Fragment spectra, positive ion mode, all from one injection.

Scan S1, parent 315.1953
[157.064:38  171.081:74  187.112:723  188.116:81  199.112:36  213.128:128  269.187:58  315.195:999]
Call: Level 3: C20H26O3 | [M+H]+ | 1,4a-dimethyl-9-oxo-7-propan-2-yl-3,4,10,10a-tetrahydro-2H-phenanthrene-1-carboxylic acid or isomer | CC(C)c1ccc2c(c1)C(=O)CC1C(C)(C(=O)O)CCCC21C. Class: Lipids and lipid-like molecules > Prenol lipids. Retention 327 s.
Annotated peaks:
315.195 C20H27O3+ (precursor)
213.128 C15H17O+
199.112 C14H15O+
187.112 C13H15O+
171.081 C12H11O+
157.064 C11H9O+

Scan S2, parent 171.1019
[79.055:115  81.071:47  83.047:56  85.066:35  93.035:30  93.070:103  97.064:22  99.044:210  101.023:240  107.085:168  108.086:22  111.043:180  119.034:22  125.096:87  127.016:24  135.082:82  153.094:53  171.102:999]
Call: Ion C9H15O3+, likely [M+H]+ of C9H14O3; structure open. Confidence 0.94. Retention 233 s.
Annotated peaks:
171.102 C9H15O3+ (precursor)
125.096 C8H13O+ (loss of CH2O2)
111.043 C6H7O2+ (loss of C3H8O)
107.085 C8H11+ (loss of CH2O2 + H2O)
101.023 C4H5O3+ (loss of C5H10)
99.044 C5H7O2+ (loss of C4H8O)
97.064 C6H9O+ (loss of C3H6O2)
93.070 C7H9+ (loss of C2H6O3)

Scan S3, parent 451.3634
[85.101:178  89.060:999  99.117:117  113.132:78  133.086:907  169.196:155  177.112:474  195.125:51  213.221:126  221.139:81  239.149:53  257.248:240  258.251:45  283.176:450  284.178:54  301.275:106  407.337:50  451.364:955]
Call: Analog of Laureth-5 (CCCCCCCCCCCCOCCOCCOCCOCCOCCO); mass difference +44.0262, +C2H4O. 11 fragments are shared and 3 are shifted. That gives C24H50O7 ([M+H]+). Treat the relationship as a lead only. Retention 385 s.
Annotated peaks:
451.364 C24H51O7+ (precursor)
407.337 C22H47O6+ (loss of C2H4O)
283.176 C12H27O7+
239.149 C10H23O6+
213.221 C14H29O+
113.132 C8H17+
99.117 C7H15+
85.101 C6H13+

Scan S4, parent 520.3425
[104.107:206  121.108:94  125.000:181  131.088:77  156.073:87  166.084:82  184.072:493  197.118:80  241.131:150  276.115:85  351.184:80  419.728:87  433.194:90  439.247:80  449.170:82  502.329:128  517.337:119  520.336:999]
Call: Fragments are those of a lysophosphatidylcholine. Mass fits LPC 18:2, C26H50NO7P, as [M+H]+. Retention 348 s.
Annotated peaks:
520.336 C26H51NO7P+ (precursor)
502.329 C26H49NO6P+ (loss of H2O)
241.131 C12H19NO4+•
125.000 C2H6O4P+
104.107 C5H14NO+

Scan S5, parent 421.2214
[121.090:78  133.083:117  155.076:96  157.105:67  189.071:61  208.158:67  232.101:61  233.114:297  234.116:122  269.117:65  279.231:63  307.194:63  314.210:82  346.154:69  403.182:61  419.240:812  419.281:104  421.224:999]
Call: Unknown. Retention 264 s.

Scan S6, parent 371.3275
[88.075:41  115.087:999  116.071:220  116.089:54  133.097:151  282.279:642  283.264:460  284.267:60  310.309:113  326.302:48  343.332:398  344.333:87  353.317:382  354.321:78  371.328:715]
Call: The ion is C21H43N2O3+. Confidence 1.00. Retention 376 s.
Annotated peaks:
371.328 C21H43N2O3+ (precursor)
353.317 C21H41N2O2+ (loss of H2O)
343.332 C20H43N2O2+ (loss of CO)
310.309 C20H40NO+ (loss of CH3NO2)
283.264 C18H35O2+ (loss of C3H8N2O)
282.279 C18H36NO+ (loss of C3H7NO2)
116.071 C5H10NO2+
115.087 C5H11N2O+
88.075 C4H10NO+

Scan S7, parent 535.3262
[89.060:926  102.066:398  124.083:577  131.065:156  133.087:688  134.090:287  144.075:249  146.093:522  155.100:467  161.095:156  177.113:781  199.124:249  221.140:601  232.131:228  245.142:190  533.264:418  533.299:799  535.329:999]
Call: Unknown. Retention 223 s.

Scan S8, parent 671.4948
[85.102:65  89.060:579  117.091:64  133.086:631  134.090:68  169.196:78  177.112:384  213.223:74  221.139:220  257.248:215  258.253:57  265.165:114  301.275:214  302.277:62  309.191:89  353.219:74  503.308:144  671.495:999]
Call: Ion C34H71O12+, likely [M+H]+ of C34H70O12; structure open. Likely class: Organooxygen compounds. Confidence 0.96. Retention 382 s.
Annotated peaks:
671.495 C34H71O12+ (precursor)
503.308 C22H47O12+
309.191 C14H29O7+
301.275 C18H37O3+
257.248 C16H33O2+
221.139 C10H21O5+
169.196 C12H25+
117.091 C6H13O2+
89.060 C4H9O2+
85.102 C6H13+
Ranked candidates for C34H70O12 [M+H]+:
CCCCCCCCCCCCOCCOCCOCCOCCOCCOCCOCCOCCOCCOCCOCCO (0.45)
other (0.55)

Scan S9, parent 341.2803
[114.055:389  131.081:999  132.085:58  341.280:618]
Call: Ion C19H37N2O3+, likely [M+H]+ of C19H36N2O3; structure open. Confidence 0.92. Retention 362 s.
Annotated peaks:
341.280 C19H37N2O3+ (precursor)
131.081 C5H11N2O2+
114.055 C5H8NO2+
Ranked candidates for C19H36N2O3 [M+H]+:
CCCCCCCCCCCCCC(=O)NCCN1CCOC1=O (in silico) (0.16)
other (0.84)

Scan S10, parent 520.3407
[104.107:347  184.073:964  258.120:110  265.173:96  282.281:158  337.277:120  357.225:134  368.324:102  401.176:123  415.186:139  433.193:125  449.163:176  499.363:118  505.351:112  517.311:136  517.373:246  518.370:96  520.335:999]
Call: LPC 18:2, C26H50NO7P, [M+H]+; lysophosphatidylcholine by its class-specific fragments. Retention 351 s.
Annotated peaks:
520.335 C26H51NO7P+ (precursor)
337.277 C24H35N+•
184.073 C5H15NO4P+
104.107 C5H14NO+

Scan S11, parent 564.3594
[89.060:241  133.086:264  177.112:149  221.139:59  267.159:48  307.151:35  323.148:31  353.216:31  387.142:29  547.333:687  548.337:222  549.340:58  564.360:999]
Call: Best structure, with high confidence: dodecaethylene glycol, OCCOCCOCCOCCOCCOCCOCCOCCOCCOCCOCCOCCO (C24H50O13, [M+NH4]+). Likely class: Organooxygen compounds. Confidence 0.94. Retention 162 s.
Annotated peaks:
564.360 C24H54NO13+ (precursor)
547.333 C24H51O13+ (loss of NH3)
267.159 C15H23O4+
221.139 C10H21O5+ (*CCOCCOCCOCCOCCO)
89.060 C4H9O2+ (*CCOCCO)
Ranked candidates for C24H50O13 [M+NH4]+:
dodecaethylene glycol, OCCOCCOCCOCCOCCOCCOCCOCCOCCOCCOCCOCCO (0.94)
other (0.06)

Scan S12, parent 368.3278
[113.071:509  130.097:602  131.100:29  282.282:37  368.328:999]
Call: Ion C21H42N3O2+, likely [M+H]+ of C21H41N3O2; structure open. Confidence 0.94. Retention 388 s.
Annotated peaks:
368.328 C21H42N3O2+ (precursor)
130.097 C5H12N3O+
113.071 C5H9N2O+
Ranked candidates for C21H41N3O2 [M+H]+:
CCCCCCCCCCCCCCCC(=O)NCCN1CCNC1=O (in silico) (0.24)
other (0.76)

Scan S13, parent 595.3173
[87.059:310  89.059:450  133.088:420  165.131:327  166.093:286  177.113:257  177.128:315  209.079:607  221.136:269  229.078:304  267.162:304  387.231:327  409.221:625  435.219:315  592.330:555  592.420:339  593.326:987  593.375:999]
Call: Unknown. Retention 291 s.

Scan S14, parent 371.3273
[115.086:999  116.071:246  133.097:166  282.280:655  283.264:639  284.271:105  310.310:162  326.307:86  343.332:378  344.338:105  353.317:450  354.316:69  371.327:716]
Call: The ion is C21H43N2O3+. Confidence 1.00. Retention 375 s.
Annotated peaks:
371.327 C21H43N2O3+ (precursor)
353.317 C21H41N2O2+ (loss of H2O)
343.332 C20H43N2O2+ (loss of CO)
310.310 C20H40NO+ (loss of CH3NO2)
282.280 C18H36NO+ (loss of C3H7NO2)
116.071 C5H10NO2+
115.086 C5H11N2O+

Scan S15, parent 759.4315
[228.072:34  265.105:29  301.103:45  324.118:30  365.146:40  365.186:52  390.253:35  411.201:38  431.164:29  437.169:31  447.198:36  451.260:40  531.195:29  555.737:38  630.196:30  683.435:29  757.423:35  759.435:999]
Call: No annotation. Retention 188 s.

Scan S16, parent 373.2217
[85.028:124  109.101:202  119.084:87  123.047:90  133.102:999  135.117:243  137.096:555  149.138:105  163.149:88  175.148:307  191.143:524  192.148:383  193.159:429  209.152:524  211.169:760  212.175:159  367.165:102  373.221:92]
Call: Ion C19H33O7+, likely [M+H]+ of C19H32O7; structure open. Confidence 0.95. Retention 168 s.
Annotated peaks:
373.221 C19H33O7+ (precursor)
211.169 C13H23O2+
193.159 C13H21O+
191.143 C13H19O+
175.148 C13H19+
137.096 C9H13O+
135.117 C10H15+
109.101 C8H13+
85.028 C4H5O2+

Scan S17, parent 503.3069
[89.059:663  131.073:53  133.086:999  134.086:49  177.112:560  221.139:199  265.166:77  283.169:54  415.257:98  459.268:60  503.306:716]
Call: Best structure, with high confidence: undecaethylene glycol, OCCOCCOCCOCCOCCOCCOCCOCCOCCOCCOCCO (C22H46O12, [M+H]+). Likely class: Organooxygen compounds. Confidence 0.93. Retention 157 s.
Annotated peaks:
503.306 C22H47O12+ (precursor)
221.139 C10H21O5+ (*CCOCCOCCOCCOCCO)
89.059 C4H9O2+ (*CCOCCO)
Ranked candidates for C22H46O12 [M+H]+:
undecaethylene glycol, OCCOCCOCCOCCOCCOCCOCCOCCOCCOCCOCCO (0.93)
other (0.07)

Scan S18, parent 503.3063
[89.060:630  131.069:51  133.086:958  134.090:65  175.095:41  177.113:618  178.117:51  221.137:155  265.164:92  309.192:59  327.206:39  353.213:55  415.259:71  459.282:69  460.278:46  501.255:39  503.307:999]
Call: Best structure, with high confidence: undecaethylene glycol, OCCOCCOCCOCCOCCOCCOCCOCCOCCOCCOCCO (C22H46O12, [M+H]+). Likely class: Organooxygen compounds. Confidence 0.95. Retention 156 s.
Annotated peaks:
503.307 C22H47O12+ (precursor)
265.164 C12H25O6+ (*CCOCCOCCOCCOCCOCCO)
221.137 C10H21O5+ (*CCOCCOCCOCCOCCO)
175.095 C8H15O4+
89.060 C4H9O2+ (*CCOCCO)
Ranked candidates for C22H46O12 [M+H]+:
undecaethylene glycol, OCCOCCOCCOCCOCCOCCOCCOCCOCCOCCOCCO (0.95)
other (0.05)

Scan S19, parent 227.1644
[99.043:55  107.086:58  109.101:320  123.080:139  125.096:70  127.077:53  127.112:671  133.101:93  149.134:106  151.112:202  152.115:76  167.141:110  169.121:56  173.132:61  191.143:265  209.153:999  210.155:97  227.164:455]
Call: Ion C13H23O3+, likely [M+H]+ of C13H22O3; structure open. Confidence 0.96. Retention 165 s.
Annotated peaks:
227.164 C13H23O3+ (precursor)
209.153 C13H21O2+ (loss of H2O)
191.143 C13H19O+ (loss of 2 H2O)
173.132 C13H17+ (loss of 3 H2O)
151.112 C10H15O+ (loss of C3H8O2)
127.112 C8H15O+
125.096 C8H13O+
123.080 C8H11O+
109.101 C8H13+
99.043 C5H7O2+

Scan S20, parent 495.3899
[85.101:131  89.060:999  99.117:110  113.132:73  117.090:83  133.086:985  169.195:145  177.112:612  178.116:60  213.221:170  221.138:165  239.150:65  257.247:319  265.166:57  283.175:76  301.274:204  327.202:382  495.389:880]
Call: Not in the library, but it fragments like Laureth-5 (CCCCCCCCCCCCOCCOCCOCCOCCOCCO) offset by +88.0524 = +C4H8O2. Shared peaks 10, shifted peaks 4. That gives C26H54O8 ([M+H]+). The formula is firmer than the structure. Retention 385 s.
Annotated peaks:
495.389 C26H55O8+ (precursor)
327.202 C14H31O8+
283.175 C12H27O7+
257.247 C16H33O2+
221.138 C10H21O5+
169.195 C12H25+
117.090 C6H13O2+
113.132 C8H17+
99.117 C7H15+
89.060 C4H9O2+
85.101 C6H13+

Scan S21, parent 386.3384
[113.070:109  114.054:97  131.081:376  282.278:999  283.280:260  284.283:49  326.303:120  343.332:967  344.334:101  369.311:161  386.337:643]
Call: Ion C21H44N3O3+, likely [M+H]+ of C21H43N3O3; structure open. Confidence 0.97. Retention 370 s.
Annotated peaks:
386.337 C21H44N3O3+ (precursor)
369.311 C21H41N2O3+ (loss of NH3)
343.332 C20H43N2O2+ (loss of HNCO)
326.303 C20H40NO2+ (loss of CH4N2O)
282.278 C18H36NO+
131.081 C5H11N2O2+
114.054 C5H8NO2+
113.070 C5H9N2O+
Ranked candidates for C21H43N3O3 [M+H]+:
CCCCCCCCCCCCCCCC(=O)NCCN(CCO)C(N)=O (in silico) (0.21)
other (0.79)

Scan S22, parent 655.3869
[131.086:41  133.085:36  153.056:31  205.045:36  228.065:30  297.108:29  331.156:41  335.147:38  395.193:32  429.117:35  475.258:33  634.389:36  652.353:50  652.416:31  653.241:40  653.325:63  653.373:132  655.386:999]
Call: No confident match or formula. Retention 198 s.

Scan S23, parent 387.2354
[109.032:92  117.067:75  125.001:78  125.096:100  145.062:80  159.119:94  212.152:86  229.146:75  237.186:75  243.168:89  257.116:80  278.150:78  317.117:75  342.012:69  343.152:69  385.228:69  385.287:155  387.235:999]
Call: No confident match or formula. Retention 281 s.

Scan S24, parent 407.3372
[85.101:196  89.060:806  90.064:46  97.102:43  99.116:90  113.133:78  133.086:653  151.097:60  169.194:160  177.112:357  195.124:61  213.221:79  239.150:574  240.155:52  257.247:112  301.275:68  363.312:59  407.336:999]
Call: Level 2: Laureth-5 | C22H46O6 | [M+H]+ | CCCCCCCCCCCCOCCOCCOCCOCCOCCO Branching and double-bond position are not determined by this spectrum. (Organic oxygen compounds / Organooxygen compounds). Retention 386 s.
Annotated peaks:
407.336 C22H47O6+ (precursor)
239.150 C10H23O6+
169.194 C12H25+
113.133 C8H17+
99.116 C7H15+
97.102 C7H13+
85.101 C6H13+

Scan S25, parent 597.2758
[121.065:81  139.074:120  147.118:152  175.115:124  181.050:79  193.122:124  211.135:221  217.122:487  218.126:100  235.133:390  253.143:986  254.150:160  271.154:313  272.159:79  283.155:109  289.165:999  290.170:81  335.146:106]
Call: Ion C26H45O15+, likely [M+H]+ of C26H44O15; structure open. Confidence 0.90. Retention 159 s.
Annotated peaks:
289.165 C14H25O6+
283.155 C15H23O5+
271.154 C14H23O5+
254.150 C14H22O4+•
253.143 C14H21O4+
235.133 C14H19O3+
217.122 C14H17O2+
193.122 C12H17O2+
181.050 C9H9O4+
121.065 C8H9O+

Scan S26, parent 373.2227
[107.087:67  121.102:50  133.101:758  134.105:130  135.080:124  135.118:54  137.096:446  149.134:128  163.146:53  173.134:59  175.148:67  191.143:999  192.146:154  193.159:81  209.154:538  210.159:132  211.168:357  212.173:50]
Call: Ion C19H33O7+, likely [M+H]+ of C19H32O7; structure open. Confidence 0.99. Retention 169 s.
Annotated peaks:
211.168 C13H23O2+
209.154 C13H21O2+
193.159 C13H21O+
191.143 C13H19O+
175.148 C13H19+
137.096 C9H13O+
135.080 C9H11O+
121.102 C9H13+

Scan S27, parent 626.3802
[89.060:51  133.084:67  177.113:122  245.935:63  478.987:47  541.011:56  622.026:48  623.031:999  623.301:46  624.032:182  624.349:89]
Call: Unknown. Retention 242 s.

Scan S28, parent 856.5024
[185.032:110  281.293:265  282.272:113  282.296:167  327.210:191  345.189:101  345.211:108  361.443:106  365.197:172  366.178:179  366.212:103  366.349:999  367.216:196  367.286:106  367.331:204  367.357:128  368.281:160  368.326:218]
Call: No confident match or formula. Retention 347 s.

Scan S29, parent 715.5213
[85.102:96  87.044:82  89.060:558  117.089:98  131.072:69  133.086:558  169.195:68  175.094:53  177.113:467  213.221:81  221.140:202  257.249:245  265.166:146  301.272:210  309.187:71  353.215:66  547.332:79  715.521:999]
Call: Ion C36H75O13+, likely [M+H]+ of C36H74O13; structure open. Likely class: Organooxygen compounds. Confidence 0.96. Retention 382 s.
Annotated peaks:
715.521 C36H75O13+ (precursor)
547.332 C24H51O13+
353.215 C16H33O8+
301.272 C18H37O3+
213.221 C14H29O+
169.195 C12H25+
89.060 C4H9O2+
87.044 C4H7O2+
85.102 C6H13+
Ranked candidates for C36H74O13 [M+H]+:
CCCCCCCCCCCCOCCOCCOCCOCCOCCOCCOCCOCCOCCOCCOCCOCCO (0.30)
other (0.70)
